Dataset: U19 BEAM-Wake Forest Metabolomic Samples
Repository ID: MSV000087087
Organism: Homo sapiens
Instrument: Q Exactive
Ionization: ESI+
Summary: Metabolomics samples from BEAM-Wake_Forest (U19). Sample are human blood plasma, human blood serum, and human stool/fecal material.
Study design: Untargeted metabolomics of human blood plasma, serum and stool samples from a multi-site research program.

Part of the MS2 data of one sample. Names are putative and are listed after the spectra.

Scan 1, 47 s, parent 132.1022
55.0184	2%
69.0338	2%
69.0702	14% = C5H9+ (CH5NO2 lost)
71.0494	3%
72.0810	2%
72.9374	20%
74.0239	4%
85.0649	4%
86.0602	1%
86.0965	100% = C5H12N+ (CH2O2 lost)
87.0441	2%
87.0998	6%
88.0042	2%
88.0394	3%
90.9477	7%
97.0285	2%
105.0698	2%
113.0598	2%
113.9639	16%
115.0756	2%
122.0195	2%
132.1022	4% = C6H14NO2+ precursor
Scan 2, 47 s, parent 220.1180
81.0336	7% = C5H5O+ (C4H13NO4 lost)
85.0284	8% = C4H5O2+ (C5H13NO3 lost)
95.0856	6% = C7H11+ (C2H7NO5 lost)
97.0648	10% = C6H9O+ (C3H9NO4 lost)
101.0234	8% = C4H5O3+ (C5H13NO2 lost)
109.0650	7% = C7H9O+ (C2H9NO4 lost)
121.0650	21% = C8H9O+ (CH9NO4 lost)
123.0806	6% = C8H11O+ (CH7NO4 lost)
125.0599	18% = C7H9O2+ (C2H9NO3 lost)
139.0757	36% = C8H11O2+ (CH7NO3 lost)
141.0549	23% = C7H9O3+ (C2H9NO2 lost)
141.0914	11% = C8H13O2+ (CH5NO3 lost)
143.0705	28% = C7H11O3+ (C2H7NO2 lost)
149.0598	23% = C9H9O2+ (H9NO3 lost)
155.1068	7%
157.0859	7% = C8H13O3+ (CH5NO2 lost)
167.0704	44% = C9H11O3+ (2 H2O + NH3 lost)
169.0498	5%
185.0812	100% = C9H13O4+ (H2O + NH3 lost)
186.0844	12%
203.0919	11% = C9H15O5+ (NH3 lost)
220.1183	9% = C9H18NO5+ precursor
Scan 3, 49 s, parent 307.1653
55.0547	8% = C4H7+
72.0811	11% = C4H10N+
81.0336	6% = C5H5O+
85.0285	13% = C4H5O2+
97.0284	7% = C5H5O2+
98.0965	20% = C6H12N+
99.0441	8% = C5H7O2+
100.0757	59% = C5H10NO+
101.0598	10% = C5H9O2+
103.0389	13% = C4H7O3+
109.0284	6% = C6H5O2+ (C10H18N2O2 lost)
126.0551	6% = C6H8NO2+ (C10H15NO2 lost)
127.0393	16% = C6H7O3+ (C10H16N2O lost)
152.0704	6% = C8H10NO2+ (C8H13NO2 lost)
186.0580	6%
198.1126	9% = C10H16NO3+ (C6H7NO lost)
207.1132	76% = C11H15N2O2+ (C5H8O2 lost)
208.1161	7%
226.1075	14% = C11H16NO4+ (C5H7N lost)
272.1506	11%
290.1592	8%
307.1649	100% = C16H23N2O4+ precursor
Scan 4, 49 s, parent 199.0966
85.0285	44% = C4H5O2+ (C6H10O2 lost)
93.0699	40% = C7H9+ (C3H6O4 lost)
95.0492	87% = C6H7O+ (C4H8O3 lost)
99.0441	67% = C5H7O2+ (C5H8O2 lost)
109.0650	34% = C7H9O+ (C3H6O3 lost)
111.0806	27% = C7H11O+ (C3H4O3 lost)
123.0443	94% = C7H7O2+ (C3H8O2 lost)
128.9510	37%
135.0807	56% = C9H11O+ (CH2O2 + H2O lost)
137.0601	54% = C8H9O2+ (C2H6O2 lost)
139.0757	100% = C8H11O2+ (C2H4O2 lost)
154.0864	63%
155.0706	45% = C8H11O3+ (C2H4O lost)
155.0815	51%
163.0753	56% = C10H11O2+ (2 H2O lost)
165.0548	68% = C9H9O3+ (CH6O lost)
181.0861	48% = C10H13O3+ (H2O lost)
182.0453	71%
182.0817	29%
183.0656	63% = C9H11O4+ (CH4 lost)
183.0768	36%
199.0962	24% = C10H15O4+ precursor
Scan 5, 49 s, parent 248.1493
81.0701	26% = C6H9+ (C5H13NO5 lost)
85.0649	46% = C5H9O+ (C6H13NO4 lost)
100.0757	26%
104.0529	25%
109.0650	34% = C7H9O+ (C4H13NO4 lost)
112.0758	32%
116.0707	28%
121.1013	24% = C9H13+ (C2H9NO5 lost)
142.0865	38%
149.0964	22% = C10H13O+ (CH9NO4 lost)
150.0553	29% = C8H8NO2+ (C3H14O3 lost)
155.1069	55% = C9H15O2+ (C2H7NO3 lost)
156.1019	100% = C8H14NO2+ (C3H8O3 lost)
167.1067	59% = C10H15O2+ (CH7NO3 lost)
179.1070	24%
184.0972	51% = C9H14NO3+ (C2H8O2 lost)
185.1176	32% = C10H17O3+ (CH5NO2 lost)
195.1021	34% = C11H15O3+ (2 H2O + NH3 lost)
197.0815	24%
197.1175	50%
202.1078	37% = C9H16NO4+ (C2H6O lost)
230.1035	56%
Scan 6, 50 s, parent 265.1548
55.0547	10% = C4H7+
59.0496	2% = C3H7O+
80.0496	2% = C5H6N+ (C9H15NO3 lost)
83.0492	3% = C5H7O+ (C9H14N2O2 lost)
86.0965	2% = C5H12N+ (C9H9NO3 lost)
99.0441	1% = C5H7O2+ (C9H14N2O lost)
101.0598	16% = C5H9O2+ (C9H12N2O lost)
122.0715	3%
144.0482	2%
165.1024	20% = C9H13N2O+ (C5H8O2 lost)
166.0864	28% = C9H12NO2+ (C5H9NO lost)
169.0859	3% = C9H13O3+ (C5H8N2 lost)
183.1017	3% = C10H15O3+ (C4H6N2 lost)
193.1227	2% = C12H17O2+ (C2H4N2O lost)
219.1131	1% = C12H15N2O2+ (C2H6O lost)
220.0966	1% = C12H14NO3+ (C2H7N lost)
220.1335	1% = C13H18NO2+ (CH3NO lost)
229.1073	2%
247.1079	3%
248.0919	2%
248.1279	2% = C14H18NO3+ (NH3 lost)
265.1547	100% = C14H21N2O3+ precursor
Scan 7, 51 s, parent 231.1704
55.0547	4% = C4H7+ (C7H16N2O3 lost)
72.0810	89% = C4H10N+ (C7H13NO3 lost)
73.0844	4%
86.0965	100% = C5H12N+ (C6H11NO3 lost)
87.0998	6%
118.0864	3%
132.1022	7% = C6H14NO2+ (C5H9NO lost)
138.0917	3%
139.0949	1%
166.0863	2%
184.0972	5%
184.1335	1%
185.1005	2%
185.1652	5% = C10H21N2O+ (CH2O2 lost)
212.0920	2%
231.1703	10% = C11H23N2O3+ precursor
Scan 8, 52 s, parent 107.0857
53.0389	3%
60.0447	2%
65.0389	8% = C5H5+ (C3H6 lost)
67.0545	8% = C5H7+ (C3H4 lost)
72.9372	4%
77.0012	2%
78.9972	2%
79.0544	88% = C6H7+ (C2H4 lost)
80.0496	7%
80.0577	7%
81.0335	2%
81.0699	3%
86.0064	9%
87.0041	2%
89.0420	1%
91.0542	100% = C7H7+ (CH4 lost)
92.0577	8%
92.0620	2%
95.0492	7%
97.0077	7%
105.0700	43%
107.0856	85% = C8H11+ precursor
Scan 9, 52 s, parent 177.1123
73.0286	6% = C3H5O2+ (C5H12O2 lost)
81.0337	5% = C5H5O+ (C3H12O3 lost)
81.0700	6% = C6H9+ (C2H8O4 lost)
95.0855	12% = C7H11+ (CH6O4 lost)
97.0649	100% = C6H9O+ (C2H8O3 lost)
98.0682	8%
111.0441	6% = C6H7O2+ (C2H10O2 lost)
113.0598	8% = C6H9O2+ (C2H8O2 lost)
123.0806	13% = C8H11O+ (3 H2O lost)
128.9510	12%
129.0551	5% = C6H9O3+ (C2H8O lost)
131.9747	9%
135.9457	5%
136.9314	6%
141.0550	8%
141.0913	76% = C8H13O2+ (2 H2O lost)
142.0947	8%
143.0706	8% = C7H11O3+ (CH6O lost)
146.9616	4%
154.9419	14%
160.0755	5%
172.9524	24%
Scan 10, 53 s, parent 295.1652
55.0547	13% = C4H7+
70.0655	6% = C4H8N+
80.0497	6% = C5H6N+
81.0337	26% = C5H5O+
81.0700	11% = C6H9+
83.0491	12% = C5H7O+
84.0809	6% = C5H10N+
85.0285	7% = C4H5O2+
87.0441	6% = C4H7O2+
97.0649	7% = C6H9O+ (C9H14N2O3 lost)
99.0442	6% = C5H7O2+ (C10H16N2O2 lost)
101.0597	24% = C5H9O2+ (C10H14N2O2 lost)
103.0390	6% = C4H7O3+ (C11H16N2O lost)
107.0856	8% = C8H11+ (C7H12N2O4 lost)
120.0809	10% = C8H10N+ (C7H13NO4 lost)
125.0965	14% = C8H13O+ (C7H10N2O3 lost)
177.1025	11% = C10H13N2O+ (C5H10O3 lost)
195.1135	13% = C10H15N2O2+ (C5H8O2 lost)
251.1140	7%
279.0305	8%
279.1344	10% = C14H19N2O4+ (CH4 lost)
295.1652	100% = C15H23N2O4+ precursor
Scan 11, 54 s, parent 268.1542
55.0547	24% = C4H7+
70.0655	19% = C4H8N+ (C10H14O4 lost)
81.0338	19% = C5H5O+ (C9H17NO3 lost)
99.0442	17% = C5H7O2+ (C9H15NO2 lost)
101.0598	34% = C5H9O2+ (C9H13NO2 lost)
103.0392	19% = C4H7O3+ (C10H15NO lost)
107.0495	22% = C7H7O+ (C7H15NO3 lost)
126.1282	21% = C8H16N+ (C6H6O4 lost)
140.0712	20% = C7H10NO2+ (C7H12O2 lost)
150.0552	41% = C8H8NO2+ (C6H14O2 lost)
168.0660	18% = C8H10NO3+ (C6H12O lost)
180.1023	23% = C10H14NO2+ (C4H8O2 lost)
211.1446	16%
224.0920	16% = C11H14NO4+ (C3H8 lost)
250.1074	24%
250.1443	18% = C14H20NO3+ (H2O lost)
251.0910	19%
251.1031	15%
251.1389	37%
252.0870	16%
252.1226	15% = C13H18NO4+ (CH4 lost)
268.1540	100% = C14H22NO4+ precursor
Scan 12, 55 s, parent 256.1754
87.0441	1%
89.0598	100% = C4H9O2+ (C6H17NO4 lost)
90.0631	5%
107.0702	1%
114.1280	2%
133.0862	63% = C6H13O3+ (C4H13NO3 lost)
134.0895	4%
151.0967	4% = C6H15O4+ (C4H11NO2 lost)
160.0756	4%
161.0790	2%
163.0388	1%
167.0858	5%
168.0892	1%
177.1123	7% = C8H17O4+ (C2H9NO2 lost)
195.1233	3%
212.0921	1%
238.1078	2%
239.0930	1%
239.1490	58% = C10H23O6+ (NH3 lost)
240.0864	1%
240.1237	1%
240.1513	6%
Scan 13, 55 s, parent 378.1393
61.0288	2%
69.0338	2%
72.0810	1%
85.0285	11% = C4H5O2+
95.0492	8% = C6H7O+
97.0286	4%
109.0287	1%
120.0811	2%
123.0443	15% = C7H7O2+
127.0391	5% = C6H7O3+
140.0472	54% = C7H8O3+•
141.0505	3%
145.0499	3%
155.0704	71% = C8H11O3+
156.0736	7%
167.0340	2%
173.0809	1%
180.0869	5% = C6H14NO5+ (C9H10O5 lost)
181.0498	9% = C9H9O4+ (C6H15NO6 lost)
199.0606	100% = C9H11O5+ (C6H13NO5 lost)
200.0641	11%
234.1340	1%
Scan 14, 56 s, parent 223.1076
55.0547	4% = C4H7+ (C7H8N2O3 lost)
73.0287	4%
99.0439	4%
101.0598	6% = C5H9O2+ (C6H6N2O lost)
113.9638	3%
120.0810	100% = C8H10N+ (C3H5NO3 lost)
121.0843	10%
122.0968	3% = C8H12N+ (C3H3NO3 lost)
124.0759	5%
137.9646	3%
155.9748	5%
166.0864	59% = C9H12NO2+ (C2H3NO lost)
167.0897	6%
176.0709	3% = C10H10NO2+ (CH5NO lost)
177.1025	20% = C10H13N2O+ (CH2O2 lost)
178.0865	3% = C10H12NO2+ (CH3NO lost)
178.1228	3%
200.9731	4%
204.1387	4%
206.0814	4% = C11H12NO3+ (NH3 lost)
207.1131	7%
223.1068	7% = C11H15N2O3+ precursor
Scan 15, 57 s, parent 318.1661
69.0701	11% = C5H9+
70.0654	10% = C4H8N+
72.0810	15% = C4H10N+
81.0337	14% = C5H5O+
84.0444	10% = C4H6NO+
84.0808	10% = C5H10N+
85.0284	10% = C4H5O2+
86.0965	100% = C5H12N+
101.0597	9% = C5H9O2+
102.0550	28% = C4H8NO2+
124.0397	20% = C6H6NO2+ (C7H18N2O4 lost)
128.0707	11% = C6H10NO2+ (C7H14N2O4 lost)
132.1022	71% = C6H14NO2+ (C7H10N2O4 lost)
141.0662	90% = C6H9N2O2+ (C7H15NO4 lost)
143.1182	20% = C7H15N2O+ (C6H9NO5 lost)
159.0763	99% = C6H11N2O3+ (C7H13NO3 lost)
173.1287	15% = C8H17N2O2+ (C5H7NO4 lost)
187.0716	61% = C7H11N2O4+ (C6H13NO2 lost)
201.1239	14% = C9H17N2O3+ (C4H7NO3 lost)
247.1296	10% = C10H19N2O5+ (C3H5NO lost)
301.1184	12%
318.1701	22% = C13H24N3O6+ precursor
Scan 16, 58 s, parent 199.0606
85.0285	15% = C4H5O2+ (C5H6O3 lost)
93.0699	10% = C7H9+ (C2H2O5 lost)
95.0492	41% = C6H7O+ (C3H4O4 lost)
99.0441	11% = C5H7O2+ (C4H4O3 lost)
99.0805	9% = C6H11O+ (C3O4 lost)
109.0650	11% = C7H9O+ (C2H2O4 lost)
123.0442	24% = C7H7O2+ (C2H4O3 lost)
127.0393	9% = C6H7O3+ (C3H4O2 lost)
128.9510	13%
135.0807	11%
136.0760	9%
137.0600	9% = C8H9O2+ (CH2O3 lost)
139.0756	11%
140.0471	100% = C7H8O3+•
153.0912	14%
154.0864	31%
155.0704	27% = C8H11O3+ (CO2 lost)
163.0755	7%
164.0707	10%
181.0862	11%
182.0814	13%
183.0658	8%
Scan 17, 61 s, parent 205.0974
118.0653	7% = C8H8N+ (C3H5NO2 lost)
125.0964	1%
132.0811	4% = C9H10N+ (C2H3NO2 lost)
141.0913	1%
143.1069	2%
144.0810	11% = C10H10N+ (CH3NO2 lost)
145.0842	1%
146.0603	75% = C9H8NO+ (C2H5NO lost)
147.0636	8%
159.0917	8% = C10H11N2+ (CH2O2 lost)
169.0860	1%
170.0601	4% = C11H8NO+ (H2O + NH3 lost)
188.0710	100% = C11H10NO2+ (NH3 lost)
189.0743	13%
205.0974	2% = C11H13N2O2+ precursor
Scan 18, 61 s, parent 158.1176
55.9349	5%
72.0810	3%
72.9374	5%
81.0700	7% = C6H9+ (C2H7NO2 lost)
82.0652	2%
90.9477	4%
95.0855	2%
97.0077	3%
97.0649	4% = C6H9O+ (C2H7NO lost)
99.0805	8% = C6H11O+ (C2H5NO lost)
106.9920	10%
112.0758	4% = C6H10NO+ (C2H6O lost)
112.1122	15% = C7H14N+ (CH2O2 lost)
113.9639	27%
114.0915	3%
125.0027	9%
128.9510	9%
131.9746	6%
135.9457	4%
140.1073	100% = C8H14NO+ (H2O lost)
141.1106	10%
158.1175	36% = C8H16NO2+ precursor
Scan 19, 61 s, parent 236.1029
84.0445	8% = C4H6NO+ (C7H8N2O2 lost)
87.0441	5% = C4H7O2+ (C7H7N3O lost)
101.0598	3% = C5H9O2+ (C6H5N3O lost)
114.0552	20% = C5H8NO2+ (C6H6N2O lost)
120.0810	8% = C8H10N+ (C3H4N2O3 lost)
132.0811	24% = C9H10N+ (C2H4N2O3 lost)
133.0844	3%
137.1076	4% = C8H13N2+ (C3HNO3 lost)
142.0501	37% = C6H8NO3+ (C5H6N2 lost)
150.0663	6% = C7H8N3O+ (C4H6O2 lost)
155.1068	4%
158.0600	6% = C10H8NO+ (CH6N2O2 lost)
164.0706	5% = C9H10NO2+ (C2H4N2O lost)
166.0864	9% = C9H12NO2+ (C2H2N2O lost)
170.0449	3%
178.0865	12% = C10H12NO2+ (CH2N2O lost)
190.0979	6% = C10H12N3O+ (CH2O2 lost)
190.1227	3%
192.0659	19% = C10H10NO3+ (CH4N2 lost)
218.0925	61% = C11H12N3O2+ (H2O lost)
219.0960	9%
236.1030	100% = C11H14N3O3+ precursor
Scan 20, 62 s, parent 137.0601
55.9349	2%
67.0546	4% = C5H7+ (C3H2O2 lost)
72.9374	1%
79.0544	4% = C6H7+ (C2H2O2 lost)
81.0701	8% = C6H9+ (C2O2 lost)
82.0652	1%
91.0543	9% = C7H7+ (CH2O2 lost)
93.0699	6% = C7H9+ (CO2 lost)
94.0414	3% = C6H6O+•
95.0492	4% = C6H7O+ (C2H2O lost)
95.0854	2%
97.0649	4%
109.0649	9% = C7H9O+ (CO lost)
109.1012	1%
110.0602	2%
111.0556	1%
113.9638	3%
114.9714	2%
119.0493	3% = C8H7O+ (H2O lost)
122.0364	15% = C7H6O2+•
128.9510	4%
137.0601	100% = C8H9O2+ precursor
Scan 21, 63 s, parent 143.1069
55.0547	15% = C4H7+ (C4H8O2 lost)
57.0703	12% = C4H9+ (C4H6O2 lost)
67.0545	4% = C5H7+ (C3H8O2 lost)
69.0338	10% = C4H5O+ (C4H10O lost)
69.0702	3%
71.0494	100% = C4H7O+ (C4H8O lost)
72.0527	5%
73.0650	15% = C4H9O+ (C4H6O lost)
79.0544	4%
81.0700	6% = C6H9+ (C2H6O2 lost)
83.0492	10% = C5H7O+ (C3H8O lost)
83.0856	13% = C6H11+ (C2H4O2 lost)
84.9597	5%
85.0648	53% = C5H9O+ (C3H6O lost)
86.0682	3%
97.1012	24% = C7H13+ (CH2O2 lost)
99.0440	4%
107.0856	59% = C8H11+ (2 H2O lost)
108.0889	6%
125.0963	42% = C8H13O+ (H2O lost)
126.0996	4%
143.1069	18% = C8H15O2+ precursor
Scan 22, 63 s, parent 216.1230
72.0810	37% = C4H10N+ (C6H8O4 lost)
93.0699	27% = C7H9+ (C3H9NO4 lost)
95.0492	63% = C6H7O+ (C4H11NO3 lost)
99.0441	79% = C5H7O2+ (C5H11NO2 lost)
100.0757	100% = C5H10NO+ (C5H8O3 lost)
109.0650	27% = C7H9O+ (C3H9NO3 lost)
111.0806	30% = C7H11O+ (C3H7NO3 lost)
112.0760	31% = C6H10NO+ (C4H8O3 lost)
121.0650	68% = C8H9O+ (C2H9NO3 lost)
135.0807	32% = C9H11O+ (CH7NO3 lost)
139.0756	28% = C8H11O2+ (C2H7NO2 lost)
152.1071	80% = C9H14NO+ (CH2O2 + H2O lost)
153.0913	37% = C9H13O2+ (CH5NO2 lost)
155.0705	27% = C8H11O3+ (C2H7NO lost)
156.1020	37% = C8H14NO2+ (C2H4O2 lost)
158.0602	35%
180.1021	42% = C10H14NO2+ (2 H2O lost)
181.0863	32% = C10H13O3+ (H2O + NH3 lost)
183.1020	28%
198.0764	28%
198.1130	53% = C10H16NO3+ (H2O lost)
216.1229	29% = C10H18NO4+ precursor
Scan 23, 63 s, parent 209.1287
87.0441	28% = C4H7O2+ (C7H10N2 lost)
96.0444	100% = C5H6NO+ (C6H11NO lost)
99.0442	13% = C5H7O2+ (C6H10N2 lost)
105.0336	46% = C7H5O+ (C4H12N2O lost)
107.0492	21% = C7H7O+ (C4H10N2O lost)
109.0650	14% = C7H9O+ (C4H8N2O lost)
110.0603	15% = C6H8NO+ (C5H9NO lost)
111.0918	19% = C6H11N2+ (C5H6O2 lost)
123.0553	13% = C6H7N2O+ (C5H10O lost)
123.0806	14% = C8H11O+ (C3H6N2O lost)
133.1015	29% = C10H13+ (CH4N2O2 lost)
135.0806	16% = C9H11O+ (C2H6N2O lost)
149.0598	88% = C9H9O2+ (C2H8N2 lost)
151.0755	13% = C9H11O2+ (C2H6N2 lost)
151.1120	14% = C10H15O+ (CH2N2O lost)
155.1068	17% = C9H15O2+ (C2H2N2 lost)
164.0707	15% = C9H10NO2+ (C2H7N lost)
164.1073	15% = C10H14NO+ (CH3NO lost)
187.9170	18%
192.1022	20% = C11H14NO2+ (NH3 lost)
193.1230	13%
209.1287	99% = C11H17N2O2+ precursor
Scan 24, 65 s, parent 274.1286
55.0547	11% = C4H7+
72.0811	13% = C4H10N+
84.0809	10% = C5H10N+ (C7H10O6 lost)
86.0965	11% = C5H12N+ (C7H8O6 lost)
96.0444	11% = C5H6NO+ (C7H14O5 lost)
99.0440	10% = C5H7O2+ (C7H13NO4 lost)
100.0758	10% = C5H10NO+ (C7H10O5 lost)
101.0597	35% = C5H9O2+ (C7H11NO4 lost)
110.0602	10% = C6H8NO+ (C6H12O5 lost)
129.1026	11%
156.1020	24% = C8H14NO2+ (C4H6O4 lost)
184.0973	21% = C9H14NO3+ (C3H6O3 lost)
193.1227	12%
196.0974	22% = C10H14NO3+ (C2H6O3 lost)
212.0920	36% = C10H14NO4+ (C2H6O2 lost)
216.0656	9%
228.1230	8% = C11H18NO4+ (CH2O2 lost)
238.1078	13% = C12H16NO4+ (2 H2O lost)
239.0912	9% = C12H15O5+ (H2O + NH3 lost)
256.1179	39% = C12H18NO5+ (H2O lost)
258.0763	12%
274.1285	100% = C12H20NO6+ precursor
Scan 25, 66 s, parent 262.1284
69.0702	7% = C5H9+ (C6H11NO6 lost)
86.0965	100% = C5H12N+ (C6H8O6 lost)
87.0441	9% = C4H7O2+ (C7H13NO4 lost)
95.0492	7% = C6H7O+ (C5H13NO5 lost)
99.0441	14% = C5H7O2+ (C6H13NO4 lost)
100.0757	66% = C5H10NO+ (C6H10O5 lost)
101.0599	10% = C5H9O2+ (C6H11NO4 lost)
109.0286	56% = C6H5O2+ (C5H15NO4 lost)
109.0650	9% = C7H9O+ (C4H11NO5 lost)
127.0756	11% = C7H11O2+ (C4H9NO4 lost)
149.0962	10% = C10H13O+ (CH7NO5 lost)
150.0588	12%
151.0757	13% = C9H11O2+ (C2H9NO4 lost)
169.0863	7% = C9H13O3+ (C2H7NO3 lost)
181.0864	11% = C10H13O3+ (CH7NO3 lost)
198.1129	9% = C10H16NO3+ (CH2O2 + H2O lost)
208.0972	56% = C11H14NO3+ (3 H2O lost)
216.0326	16%
226.1073	16% = C11H16NO4+ (2 H2O lost)
227.0915	7% = C11H15O5+ (H2O + NH3 lost)
244.1181	12% = C11H18NO5+ (H2O lost)
262.1292	10% = C11H20NO6+ precursor

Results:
1 (132.1022): C6H14NO2+; most likely C6H13NO2 as [M+H]+. No structure assigned. Likely class: Carboxylic acids and derivatives. Confidence 0.97.
Possible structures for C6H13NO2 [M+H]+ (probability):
  11% Leucine, CC(C)CC(N)C(=O)O
  11% Isoleucine, CCC(C)C(N)C(=O)O
  5% Norleucine, CCCCC(N)C(=O)O
  73% other
2 (220.1180): Composition C9H18NO5+; not identified further. Confidence 1.00.
3 (307.1653): Tentative composition C16H23N2O4+. This ion alone may not settle the call.
4 (199.0966): Level 4: C10H15O4+.
5 (248.1493): Composition C11H22NO5+; not identified further. Confidence 0.96.
6 (265.1548): Composition C14H21N2O3+; not identified further. Confidence 0.99.
7 (231.1704): ValylIsoleucine, C11H22N2O3, [M+H]+, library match (level 2). SMILES CCC(C)C(NC(=O)C(N)C(C)C)C(=O)O The isomer Leucylvaline (CC(C)CC(N)C(=O)NC(C(=O)O)C(C)C) fits about as well. Belongs to Organic acids and derivatives / Carboxylic acids and derivatives.
8 (107.0857): Composition C8H11+; not identified further.
Possible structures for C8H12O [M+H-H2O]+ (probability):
  7% 2,5-dimethylcyclohexa-2,4-dien-1-ol, CC1=CC=C(C)C(O)C1
  6% 1,5-dimethylcyclohexa-2,4-dien-1-ol, CC1=CC=CC(C)(O)C1
  5% 1,4-dimethylcyclohexa-2,4-dien-1-ol, CC1=CCC(C)(O)C=C1
  82% other
9 (177.1123): C8H17O4+; most likely C8H16O4 as [M+H]+. No structure assigned. Confidence 0.92.
Possible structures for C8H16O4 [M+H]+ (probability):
  18% CC(O)C1(O)CCC(O)OC1C (in silico)
  4% 2,3-Dihydropyrenophorolic acid, CC(O)CCC(O)CCC(=O)O
  78% other
10 (295.1652): C15H23N2O4+; most likely C15H22N2O4 as [M+H]+. No structure assigned. Confidence 0.82.
11 (268.1542): Composition C14H22NO4+; not identified further.
12 (256.1754): C10H22O6, seen as [M+NH4]+; assigned to pentaethylene glycol, OCCOCCOCCOCCOCCO. Likely class: Organooxygen compounds. Confidence 0.91.
Possible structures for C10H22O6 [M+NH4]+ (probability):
  91% pentaethylene glycol, OCCOCCOCCOCCOCCO
  9% other
13 (378.1393): Glucosyringic acid, COc1cc(C(=O)O)cc(OC)c1OC1OC(CO)C(O)C(O)C1O or a close isomer (C15H20O10, [M+NH4]+). Likely class: Tannins.
Possible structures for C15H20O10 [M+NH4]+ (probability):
  40% Glucosyringic acid, COc1cc(C(=O)O)cc(OC)c1OC1OC(CO)C(O)C(O)C1O
  12% Benzoic acid + 1O, 2MeO, O-Hex, COc1cc(C(=O)OC2OC(CO)C(O)C(O)C2O)cc(OC)c1O
  48% other
14 (223.1076): C11H14N2O3, [M+H]+: Glycyl-L-phenylalanine or an isomer (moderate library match). NCC(=O)NC(Cc1ccccc1)C(=O)O. Belongs to Carboxylic acids and derivatives.
15 (318.1661): C13H24N3O6+; most likely C13H23N3O6 as [M+H]+. No structure assigned.
16 (199.0606): C9H11O5+; most likely C9H10O5 as [M+H]+. No structure assigned. Likely class: Benzene and substituted derivatives. Confidence 0.99.
Possible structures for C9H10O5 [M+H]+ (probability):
  9% Syringic acid, COc1cc(C(=O)O)cc(OC)c1O
  7% 3-Hydroxy-4,5-dimethoxybenzoic acid, COc1cc(C(=O)O)cc(O)c1OC
  84% other
17 (205.0974): C11H12N2O2, seen as [M+H]+. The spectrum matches Tryptophan, NC(Cc1c[nH]c2ccccc12)C(=O)O (MSI level 2). Alternative with the same formula: O=C(O)CNCc1c[nH]c2ccccc12. Compound class: Organoheterocyclic compounds / Indoles and derivatives.
18 (158.1176): Composition C8H16NO2+; not identified further.
19 (236.1029): Composition C11H14N3O3+; not identified further. Confidence 0.93.
20 (137.0601): Composition C8H9O2+; not identified further. Confidence 0.99.
21 (143.1069): Composition C8H15O2+; not identified further. Confidence 1.00.
22 (216.1230): Composition C10H18NO4+; not identified further.
23 (209.1287): Composition C11H17N2O2+; not identified further.
24 (274.1286): Composition C12H20NO6+; not identified further. Confidence 0.99.
25 (262.1284): C11H20NO6+; most likely C11H19NO6 as [M+H]+. No structure assigned. Confidence 0.82.
